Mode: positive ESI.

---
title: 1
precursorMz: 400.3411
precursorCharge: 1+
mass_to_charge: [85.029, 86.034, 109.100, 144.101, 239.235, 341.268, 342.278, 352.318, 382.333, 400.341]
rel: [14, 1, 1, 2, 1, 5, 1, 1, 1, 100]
ann: ["C4H5O2+", null, "C8H13+", "C7H14NO2+", "C16H31O+ (loss of C7H15NO3)", "C20H37O4+ (loss of C3H9N)", null, null, "C23H44NO3+ (loss of H2O)", "precursor"]
CAR 16:0, C23H45NO4, [M+H]+; acylcarnitine by its class-specific fragments. Elutes at 486 s.

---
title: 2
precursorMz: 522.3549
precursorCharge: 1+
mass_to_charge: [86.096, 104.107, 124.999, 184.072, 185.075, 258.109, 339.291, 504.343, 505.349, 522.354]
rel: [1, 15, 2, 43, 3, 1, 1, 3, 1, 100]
ann: [null, "C5H14NO+", "C2H6O4P+", "C5H15NO4P+", null, null, null, "C26H51NO6P+ (loss of H2O)", null, "precursor"]
Fragments are those of a lysophosphatidylcholine. Mass fits LPC 18:1, C26H52NO7P, as [M+H]+. Double-bond position and branching are not determined. Elutes at 473 s.

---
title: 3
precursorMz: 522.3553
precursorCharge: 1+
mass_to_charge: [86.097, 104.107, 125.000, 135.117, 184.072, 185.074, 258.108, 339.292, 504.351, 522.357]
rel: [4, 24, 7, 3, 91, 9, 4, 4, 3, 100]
ann: ["C5H12N+", "C5H14NO+", "C2H6O4P+", null, "C5H15NO4P+", null, "C8H21NO6P+", null, null, "precursor"]
[M+H]+ of LPC 18:1, C26H52NO7P (rule-based lipid annotation). Elutes at 471 s.

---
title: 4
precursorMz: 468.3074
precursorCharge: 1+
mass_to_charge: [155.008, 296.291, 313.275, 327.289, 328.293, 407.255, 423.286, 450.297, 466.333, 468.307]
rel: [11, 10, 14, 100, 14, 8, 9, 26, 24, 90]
ann: [null, null, "C19H37O3+ (loss of C3H10NO4P)", "C20H39O3+ (loss of C2H8NO4P)", null, "C20H40O6P+ (loss of C2H7NO)", "C21H44O6P+ (loss of CH3NO)", "C22H45NO6P+ (loss of H2O)", null, "precursor"]
Level 3: LPE 17:0 | C22H46NO7P | [M+H]+. The spectrum gives chain length, not branching or attachment site. Elutes at 480 s.

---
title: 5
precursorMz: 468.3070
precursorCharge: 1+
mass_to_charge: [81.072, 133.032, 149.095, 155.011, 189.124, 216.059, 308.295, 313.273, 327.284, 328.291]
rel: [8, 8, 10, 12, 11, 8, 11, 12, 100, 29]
ann: [null, null, "C10H13O+", null, null, null, "C20H38NO+ (loss of C2H9O6P)", "C19H37O3+ (loss of C3H10NO4P)", null, null]
Lipid: LPE 17:0 (C22H46NO7P, [M+H]+). Elutes at 473 s.

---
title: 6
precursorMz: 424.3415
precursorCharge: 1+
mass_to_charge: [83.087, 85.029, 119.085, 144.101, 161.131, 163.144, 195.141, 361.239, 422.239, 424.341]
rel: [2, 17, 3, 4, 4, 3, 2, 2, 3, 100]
ann: [null, "C4H5O2+", "C9H11+", "C7H14NO2+", "C12H17+", null, null, null, null, "precursor"]
The ion is C25H46NO4+. Estimated probability 0.97. Elutes at 468 s.

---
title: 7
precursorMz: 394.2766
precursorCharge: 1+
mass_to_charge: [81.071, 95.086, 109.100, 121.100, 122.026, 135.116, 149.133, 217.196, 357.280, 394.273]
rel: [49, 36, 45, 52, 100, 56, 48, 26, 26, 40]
ann: ["C6H9+", "C7H11+", "C8H13+", "C9H13+", "C3H8NO2S+", "C10H15+", "C11H17+", "C16H25+ (loss of C7H15NO2S)", null, "precursor"]
Likely formula C23H39NO2S ([M+H]+, ion C23H40NO2S+). Likely class: Prenol lipids. Estimated probability 0.96. Elutes at 468 s.
Structure candidates for C23H39NO2S [M+H]+, most likely first: 45% S-geranylgeranyl-cysteine, CC(C)=CCCC(C)=CCCC(C)=CCCC(C)=CCSCC(N)C(=O)O; 6% CC(C)=CCCC(C)=CCC(C=C(C)CCC=C(C)C)SCC(N)C(=O)O; 6% CC(C)=CCCC(C)=CCCC(C)=CCCC(C)=CCNC(CS)C(=O)O; 43% other

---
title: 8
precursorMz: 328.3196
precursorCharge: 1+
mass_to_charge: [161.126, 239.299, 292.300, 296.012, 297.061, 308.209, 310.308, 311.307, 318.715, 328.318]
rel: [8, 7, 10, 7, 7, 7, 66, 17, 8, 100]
ann: [null, null, "C20H38N+ (loss of 2 H2O)", null, null, null, "C20H40NO+ (loss of H2O)", null, null, "precursor"]
The ion is C20H42NO2+. Estimated probability 0.99. Elutes at 455 s.

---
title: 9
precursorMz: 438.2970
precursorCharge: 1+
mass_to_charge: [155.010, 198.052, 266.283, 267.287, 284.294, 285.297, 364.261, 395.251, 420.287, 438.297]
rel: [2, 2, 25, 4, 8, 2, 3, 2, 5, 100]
ann: ["C3H8O5P+", "C5H13NO5P+", "C18H36N+ (loss of C3H9O6P)", null, "C18H38NO+ (loss of C3H7O5P)", null, "C18H39NO4P+ (loss of C3H6O2)", null, "C21H43NO5P+ (loss of H2O)", "precursor"]
Level 3: C21H44NO6P | [M+H]+ | LPE O-16:1 or isomer. Double-bond position and branching are not determined. Class: ether lysophosphatidylethanolamine. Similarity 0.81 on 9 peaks. Elutes at 471 s.

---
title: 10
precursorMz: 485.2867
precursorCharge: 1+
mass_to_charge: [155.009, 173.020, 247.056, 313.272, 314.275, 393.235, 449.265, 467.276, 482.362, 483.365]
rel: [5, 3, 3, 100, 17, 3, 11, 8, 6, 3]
ann: ["C3H8O5P+", "C3H10O6P+", "C6H16O8P+", "C19H37O3+ (loss of C3H9O6P)", null, null, "C22H42O7P+ (loss of 2 H2O)", null, null, null]
LPG 16:0, C22H45O9P, [M+H]+ (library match). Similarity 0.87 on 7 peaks. Elutes at 478 s.

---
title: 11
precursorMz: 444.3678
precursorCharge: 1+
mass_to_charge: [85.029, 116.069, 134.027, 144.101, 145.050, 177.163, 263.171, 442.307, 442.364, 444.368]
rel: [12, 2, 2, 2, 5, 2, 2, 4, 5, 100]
ann: ["C4H5O2+", "C5H10NO2+", null, "C7H14NO2+", "C6H9O4+", "C13H21+", null, null, null, "precursor"]
Fragments are those of a acylcarnitine. Mass fits CAR 18:0;O, C25H49NO5, as [M+H]+. The places of the oxygens and of any double bond are not determined. Elutes at 483 s.

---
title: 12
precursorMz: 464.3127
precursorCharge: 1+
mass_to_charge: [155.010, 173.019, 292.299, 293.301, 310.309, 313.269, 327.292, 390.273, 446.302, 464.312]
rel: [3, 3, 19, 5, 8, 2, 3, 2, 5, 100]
ann: ["C3H8O5P+", null, "C20H38N+ (loss of C3H9O6P)", null, "C20H40NO+ (loss of C3H7O5P)", null, null, "C20H41NO4P+ (loss of C3H6O2)", "C23H45NO5P+ (loss of H2O)", "precursor"]
Likely formula C23H46NO6P ([M+H]+, ion C23H47NO6P+). Likely class: Glycerophospholipids. Estimated probability 0.93. Elutes at 484 s.
Structure candidates for C23H46NO6P [M+H]+, most likely first: 14% CCCCCC=CCC=CCCCCCCCCNCCOP(=O)(O)OCC(O)CO (in silico); 86% other

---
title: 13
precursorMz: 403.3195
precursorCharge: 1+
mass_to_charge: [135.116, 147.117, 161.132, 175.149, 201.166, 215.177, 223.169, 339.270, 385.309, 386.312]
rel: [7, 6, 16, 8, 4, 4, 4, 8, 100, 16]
ann: ["C10H15+", "C11H15+", "C12H17+", null, null, "C16H23+ (loss of C10H20O3)", null, "C24H35O+ (loss of C2H8O2)", "C26H41O2+ (loss of H2O)", null]
The ion is C26H43O3+. Likely class: Steroids and steroid derivatives. Estimated probability 1.00. Elutes at 467 s.

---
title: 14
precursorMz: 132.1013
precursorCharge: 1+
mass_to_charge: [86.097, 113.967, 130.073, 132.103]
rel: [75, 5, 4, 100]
ann: ["C5H12N+ (loss of CH2O2)", null, null, "precursor"]
Likely formula C6H13NO2 ([M+H]+, ion C6H14NO2+). Estimated probability 0.96. Elutes at 460 s.
Structure candidates for C6H13NO2 [M+H]+, most likely first: 30% Isoleucine, CCC(C)C(N)C(=O)O; 4% Leucine, CC(C)CC(N)C(=O)O; 66% other

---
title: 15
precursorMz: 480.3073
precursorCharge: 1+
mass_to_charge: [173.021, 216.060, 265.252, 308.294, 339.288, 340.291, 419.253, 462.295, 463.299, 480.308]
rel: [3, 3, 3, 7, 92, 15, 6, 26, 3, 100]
ann: [null, null, null, "C20H38NO+ (loss of C3H9O6P)", "C21H39O3+ (loss of C2H8NO4P)", null, "C21H40O6P+ (loss of C2H7NO)", "C23H45NO6P+ (loss of H2O)", null, "precursor"]
lysophosphatidylethanolamine; LPE 18:1; C23H46NO7P; [M+H]+. Double-bond position and branching are not determined. Elutes at 468 s.

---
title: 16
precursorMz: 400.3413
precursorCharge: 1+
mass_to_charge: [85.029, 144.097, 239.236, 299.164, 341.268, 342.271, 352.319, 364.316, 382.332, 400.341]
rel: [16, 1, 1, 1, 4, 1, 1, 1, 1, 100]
ann: ["C4H5O2+", null, null, null, "C20H37O4+ (loss of C3H9N)", null, "C22H42NO2+ (loss of CH4O2)", null, "C23H44NO3+ (loss of H2O)", "precursor"]
The ion is C23H46NO4+. Likely class: Fatty Acyls. Estimated probability 1.00. Elutes at 485 s.

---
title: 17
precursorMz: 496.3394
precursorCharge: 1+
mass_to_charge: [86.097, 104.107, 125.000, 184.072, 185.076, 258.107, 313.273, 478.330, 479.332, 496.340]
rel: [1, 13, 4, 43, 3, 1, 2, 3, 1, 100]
ann: [null, "C5H14NO+", "C2H6O4P+", "C5H15NO4P+", null, null, "C19H37O3+ (loss of C5H14NO4P)", "C24H49NO6P+ (loss of H2O)", null, "precursor"]
Level 3: LPC 16:0 | C24H50NO7P | [M+H]+. Elutes at 457 s.

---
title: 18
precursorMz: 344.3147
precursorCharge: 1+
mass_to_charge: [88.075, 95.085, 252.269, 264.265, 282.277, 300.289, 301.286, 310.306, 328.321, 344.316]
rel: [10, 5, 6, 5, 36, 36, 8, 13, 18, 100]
ann: ["C4H10NO+", "C7H11+", "C17H34N+ (loss of C3H8O3)", "C18H34N+ (loss of C2H8O3)", "C18H36NO+ (loss of C2H6O2)", "C18H38NO2+ (loss of C2H4O)", null, null, null, "precursor"]
The ion is C20H42NO3+. Estimated probability 0.98. Elutes at 457 s.
Structure candidates for C20H41NO3 [M+H]+, most likely first: 6% CCCCCCCCCCCCCCCCNC(C(=O)O)C(C)O; 4% 4-(hydroxymethyl)-2-methyl-6-tetradecyl-1,3-oxazinan-5-ol, CCCCCCCCCCCCCCC1OC(C)NC(CO)C1O; 90% other

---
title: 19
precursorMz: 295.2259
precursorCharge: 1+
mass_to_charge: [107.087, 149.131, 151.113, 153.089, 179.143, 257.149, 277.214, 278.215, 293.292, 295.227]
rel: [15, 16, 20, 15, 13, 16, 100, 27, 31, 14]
ann: [null, "C11H17+ (loss of C7H14O3)", null, "C9H13O2+ (loss of C9H18O)", "C12H19O+ (loss of C6H12O2)", null, "C18H29O2+ (loss of H2O)", null, null, "precursor"]
The ion is C18H31O3+. Estimated probability 1.00. Elutes at 487 s.

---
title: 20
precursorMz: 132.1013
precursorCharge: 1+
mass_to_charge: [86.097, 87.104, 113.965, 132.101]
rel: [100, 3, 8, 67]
ann: ["C5H12N+ (loss of CH2O2)", null, null, "precursor"]
Likely formula C6H13NO2 ([M+H]+, ion C6H14NO2+). Estimated probability 0.96. Elutes at 458 s.
Structure candidates for C6H13NO2 [M+H]+, most likely first: 30% Isoleucine, CCC(C)C(N)C(=O)O; 4% Leucine, CC(C)CC(N)C(=O)O; 66% other

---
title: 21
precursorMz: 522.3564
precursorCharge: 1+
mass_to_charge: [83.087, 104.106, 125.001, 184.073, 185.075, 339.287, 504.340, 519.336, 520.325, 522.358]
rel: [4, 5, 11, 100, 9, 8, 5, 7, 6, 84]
ann: [null, "C5H14NO+", null, "C5H15NO4P+", null, "C21H39O3+ (loss of C5H14NO4P)", "C26H51NO6P+ (loss of H2O)", null, null, "precursor"]
Lipid: LPC 18:1 (C26H52NO7P, [M+H]+). Elutes at 470 s.

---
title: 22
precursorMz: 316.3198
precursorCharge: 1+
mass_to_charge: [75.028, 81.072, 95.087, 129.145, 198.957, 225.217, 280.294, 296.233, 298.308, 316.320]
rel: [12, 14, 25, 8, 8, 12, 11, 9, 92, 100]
ann: [null, null, null, null, null, null, null, null, "C19H40NO+ (loss of H2O)", null]
The ion is C19H42NO2+. Estimated probability 0.93. Elutes at 466 s.

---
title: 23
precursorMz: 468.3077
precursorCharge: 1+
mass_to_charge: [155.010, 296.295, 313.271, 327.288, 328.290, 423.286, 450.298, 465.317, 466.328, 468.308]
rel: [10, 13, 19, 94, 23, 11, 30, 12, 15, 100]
ann: ["C3H8O5P+", "C19H38NO+ (loss of C3H9O6P)", "C19H37O3+ (loss of C3H10NO4P)", "C20H39O3+ (loss of C2H8NO4P)", null, "C21H44O6P+ (loss of CH3NO)", "C22H45NO6P+ (loss of H2O)", null, null, "precursor"]
[M+H]+ of LPE 17:0, C22H46NO7P (rule-based lipid annotation). The spectrum gives chain length, not branching or attachment site. Elutes at 481 s.

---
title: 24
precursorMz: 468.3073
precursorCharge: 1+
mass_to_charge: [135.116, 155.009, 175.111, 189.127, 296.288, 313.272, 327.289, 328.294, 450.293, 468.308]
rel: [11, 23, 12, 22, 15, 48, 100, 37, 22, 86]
ann: ["C10H15+", "C3H8O5P+", "C12H15O+", "C13H17O+", null, "C19H37O3+ (loss of C3H10NO4P)", "C20H39O3+ (loss of C2H8NO4P)", null, "C22H45NO6P+ (loss of H2O)", "precursor"]
Level 3: LPE 17:0 | C22H46NO7P | [M+H]+. The spectrum gives chain length, not branching or attachment site. Elutes at 474 s.

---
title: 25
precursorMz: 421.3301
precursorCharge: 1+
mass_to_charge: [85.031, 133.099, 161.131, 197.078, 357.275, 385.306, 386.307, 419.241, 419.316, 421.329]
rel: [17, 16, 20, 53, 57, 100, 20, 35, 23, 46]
ann: [null, null, "C12H17+", null, "C24H37O2+ (loss of C2H8O2)", "C26H41O2+ (loss of 2 H2O)", null, null, null, "precursor"]
The ion is C26H45O4+. Likely class: Steroids and steroid derivatives. Estimated probability 0.99. Elutes at 489 s.
Structure candidates for C26H44O4 [M+H]+, most likely first: 34% Obeticholic acid, CCC1C(O)C2C3CCC(C(C)CCC(=O)O)C3(C)CCC2C2(C)CCC(O)CC12; 5% Dihomohyodeoxycholic acid, CC(CCCCC(=O)O)C1CCC2C3CC(O)C4CC(O)CCC4(C)C3CCC12C; 5% CC(CC(C)C1CCC2C3C(O)C(C)C4CC(O)CCC4(C)C3CCC12C)C(=O)O; 4% CCOC(=O)CCC(C)C1CCC2C3CCC4CC(O)CCC4(C)C3CC(O)C12C; 4% CCOC(=O)CCC(C)C1CCC2C3CC(O)C4CC(O)CCC4(C)C3CCC12C; 48% other

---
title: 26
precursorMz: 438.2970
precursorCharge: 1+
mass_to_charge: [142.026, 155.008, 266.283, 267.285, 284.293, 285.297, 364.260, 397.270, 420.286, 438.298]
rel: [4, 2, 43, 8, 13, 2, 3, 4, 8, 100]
ann: ["C2H9NO4P+", null, "C18H36N+ (loss of C3H9O6P)", null, "C18H38NO+ (loss of C3H7O5P)", null, "C18H39NO4P+ (loss of C3H6O2)", null, "C21H43NO5P+ (loss of H2O)", "precursor"]
C21H44NO6P, [M+H]+: LPE O-16:1 or an isomer (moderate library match). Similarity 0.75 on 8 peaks. Elutes at 469 s.

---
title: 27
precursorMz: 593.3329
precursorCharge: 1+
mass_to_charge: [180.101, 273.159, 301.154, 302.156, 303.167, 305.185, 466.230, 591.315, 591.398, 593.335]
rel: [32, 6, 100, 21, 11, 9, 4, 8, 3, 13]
ann: ["C10H14NO2+", "C16H21N2O2+", "C17H21N2O3+", null, null, "C17H25N2O3+", "C26H32N3O5+ (loss of C7H13NO)", null, null, "precursor"]
Likely formula C33H44N4O6 ([M+H]+, ion C33H45N4O6+). Likely class: Tetrapyrroles and derivatives. Estimated probability 0.97. Elutes at 479 s.
Structure candidates for C33H44N4O6 [M+H]+, most likely first: 45% Urobilinogen, CCC1=C(C)C(Cc2[nH]c(Cc3[nH]c(CC4NC(=O)C(C)=C4CC)c(C)c3CCC(=O)O)c(CCC(=O)O)c2C)NC1=O; 55% other

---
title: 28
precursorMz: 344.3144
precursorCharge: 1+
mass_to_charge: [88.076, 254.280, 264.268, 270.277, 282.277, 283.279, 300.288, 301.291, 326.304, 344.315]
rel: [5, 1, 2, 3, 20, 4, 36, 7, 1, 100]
ann: ["C4H10NO+", null, "C18H34N+ (loss of C2H8O3)", "C17H36NO+ (loss of C3H6O2)", "C18H36NO+ (loss of C2H6O2)", null, "C18H38NO2+ (loss of C2H4O)", null, null, "precursor"]
Likely formula C20H41NO3 ([M+H]+, ion C20H42NO3+). Estimated probability 0.74. Elutes at 449 s.
Structure candidates for C20H41NO3 [M+H]+, most likely first: 10% 4-(hydroxymethyl)-2-methyl-6-tetradecyl-1,3-oxazinan-5-ol, CCCCCCCCCCCCCCC1OC(C)NC(CO)C1O; 90% other

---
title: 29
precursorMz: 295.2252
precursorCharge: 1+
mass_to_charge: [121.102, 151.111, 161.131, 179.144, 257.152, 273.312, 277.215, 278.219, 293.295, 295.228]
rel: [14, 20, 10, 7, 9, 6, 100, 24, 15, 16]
ann: ["C9H13+ (loss of C9H18O3)", "C10H15O+ (loss of C8H16O2)", "C12H17+ (loss of C6H14O3)", null, null, null, "C18H29O2+ (loss of H2O)", null, null, "precursor"]
Likely formula C18H30O3 ([M+H]+, ion C18H31O3+). Likely class: Fatty Acyls. Estimated probability 0.94. Elutes at 488 s.

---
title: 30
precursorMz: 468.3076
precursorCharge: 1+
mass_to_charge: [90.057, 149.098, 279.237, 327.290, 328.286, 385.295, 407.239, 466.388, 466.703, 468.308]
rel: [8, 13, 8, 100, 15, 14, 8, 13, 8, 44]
ann: [null, null, null, "C20H39O3+ (loss of C2H8NO4P)", null, null, null, null, null, "precursor"]
Lipid: LPE 17:0 (C22H46NO7P, [M+H]+). The spectrum gives chain length, not branching or attachment site. Elutes at 472 s.

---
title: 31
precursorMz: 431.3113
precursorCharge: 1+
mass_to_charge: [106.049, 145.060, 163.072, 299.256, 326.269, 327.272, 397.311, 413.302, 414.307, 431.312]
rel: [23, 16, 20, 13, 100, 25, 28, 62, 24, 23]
ann: ["C3H8NO3+", "C5H9N2O3+", "C5H11N2O4+", "C18H35O3+ (loss of C4H8N2O3)", "C19H36NO3+ (loss of C3H7NO3)", null, null, "C22H41N2O5+ (loss of H2O)", null, "precursor"]
Likely formula C22H42N2O6 ([M+H]+, ion C22H43N2O6+). Estimated probability 0.94. Elutes at 463 s.
Structure candidates for C22H42N2O6 [M+H]+, most likely first: 46% N-3-hydroxy-13-methyl-hexadecanoyl glycyl-serine, CC(C)CCCCCCCCCCCC(O)CC(=O)NCC(=O)NC(CO)C(=O)O; 4% CCCCCCCCCCCCCCC(O)CC(=O)NCC(=O)NC(CO)C(=O)O (in silico); 50% other

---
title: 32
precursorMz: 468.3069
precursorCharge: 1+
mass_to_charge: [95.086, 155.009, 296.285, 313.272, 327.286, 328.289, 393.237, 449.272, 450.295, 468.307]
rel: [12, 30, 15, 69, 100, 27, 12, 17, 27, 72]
ann: ["C7H11+", "C3H8O5P+", null, "C19H37O3+ (loss of C3H10NO4P)", "C20H39O3+ (loss of C2H8NO4P)", null, "C19H38O6P+ (loss of C3H9NO)", null, "C22H45NO6P+ (loss of H2O)", "precursor"]
The ion is C22H47NO7P+. Likely class: Glycerophospholipids. Estimated probability 0.99. Elutes at 475 s.

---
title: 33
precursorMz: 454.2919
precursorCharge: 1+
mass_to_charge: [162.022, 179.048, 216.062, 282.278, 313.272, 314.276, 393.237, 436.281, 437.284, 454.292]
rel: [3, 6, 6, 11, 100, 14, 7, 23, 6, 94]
ann: [null, null, "C5H15NO6P+", "C18H36NO+ (loss of C3H9O6P)", "C19H37O3+ (loss of C2H8NO4P)", null, "C19H38O6P+ (loss of C2H7NO)", "C21H43NO6P+ (loss of H2O)", null, "precursor"]
Lipid: LPE 16:0 (C21H44NO7P, [M+H]+). Branching and the place of the chain on the backbone are not determined. Elutes at 454 s.

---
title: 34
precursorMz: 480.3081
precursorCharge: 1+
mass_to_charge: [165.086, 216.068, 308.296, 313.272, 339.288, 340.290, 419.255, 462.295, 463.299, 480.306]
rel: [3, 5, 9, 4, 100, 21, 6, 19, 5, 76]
ann: [null, null, "C20H38NO+ (loss of C3H9O6P)", null, "C21H39O3+ (loss of C2H8NO4P)", null, "C21H40O6P+ (loss of C2H7NO)", "C23H45NO6P+ (loss of H2O)", null, "precursor"]
Lipid: LPE 18:1 (C23H46NO7P, [M+H]+). Elutes at 468 s.

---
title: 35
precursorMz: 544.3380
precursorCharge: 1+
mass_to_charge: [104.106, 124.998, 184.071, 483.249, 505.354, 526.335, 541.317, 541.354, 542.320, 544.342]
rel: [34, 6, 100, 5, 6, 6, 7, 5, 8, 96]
ann: ["C5H14NO+", "C2H6O4P+", "C5H15NO4P+", null, null, null, null, null, null, "precursor"]
LPC 20:4, C28H50NO7P, [M+H]+; lysophosphatidylcholine by its class-specific fragments. Elutes at 446 s.

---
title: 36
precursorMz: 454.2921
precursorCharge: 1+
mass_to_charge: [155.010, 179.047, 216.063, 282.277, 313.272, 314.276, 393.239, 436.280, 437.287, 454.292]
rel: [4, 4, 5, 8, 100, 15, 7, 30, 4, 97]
ann: [null, null, null, "C18H36NO+ (loss of C3H9O6P)", "C19H37O3+ (loss of C2H8NO4P)", null, "C19H38O6P+ (loss of C2H7NO)", "C21H43NO6P+ (loss of H2O)", null, "precursor"]
Level 3: LPE 16:0 | C21H44NO7P | [M+H]+. The spectrum gives chain length, not branching or attachment site. Elutes at 456 s.

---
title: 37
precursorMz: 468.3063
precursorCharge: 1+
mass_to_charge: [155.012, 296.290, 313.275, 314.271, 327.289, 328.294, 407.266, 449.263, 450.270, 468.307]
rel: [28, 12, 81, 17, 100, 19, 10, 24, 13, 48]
ann: [null, null, null, null, "C20H39O3+ (loss of C2H8NO4P)", null, null, null, null, "precursor"]
Lipid: LPE 17:0 (C22H46NO7P, [M+H]+). The spectrum gives chain length, not branching or attachment site. Elutes at 476 s.

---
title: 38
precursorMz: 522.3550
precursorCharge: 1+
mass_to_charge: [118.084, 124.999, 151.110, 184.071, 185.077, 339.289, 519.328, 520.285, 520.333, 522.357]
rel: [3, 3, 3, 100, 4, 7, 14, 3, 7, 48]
ann: [null, null, null, "C5H15NO4P+", null, "C21H39O3+ (loss of C5H14NO4P)", null, null, null, "precursor"]
The ion is C26H53NO7P+. Likely class: Glycerophospholipids. Estimated probability 1.00. Elutes at 466 s.

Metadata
Source: Mus musculus
Instrument: maXis
Study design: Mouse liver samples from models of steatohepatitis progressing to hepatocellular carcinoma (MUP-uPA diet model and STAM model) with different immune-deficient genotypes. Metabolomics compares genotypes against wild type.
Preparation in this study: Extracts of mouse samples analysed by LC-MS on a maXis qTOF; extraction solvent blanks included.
Model: STAM
Genotype: IgHEL transgenic
Title: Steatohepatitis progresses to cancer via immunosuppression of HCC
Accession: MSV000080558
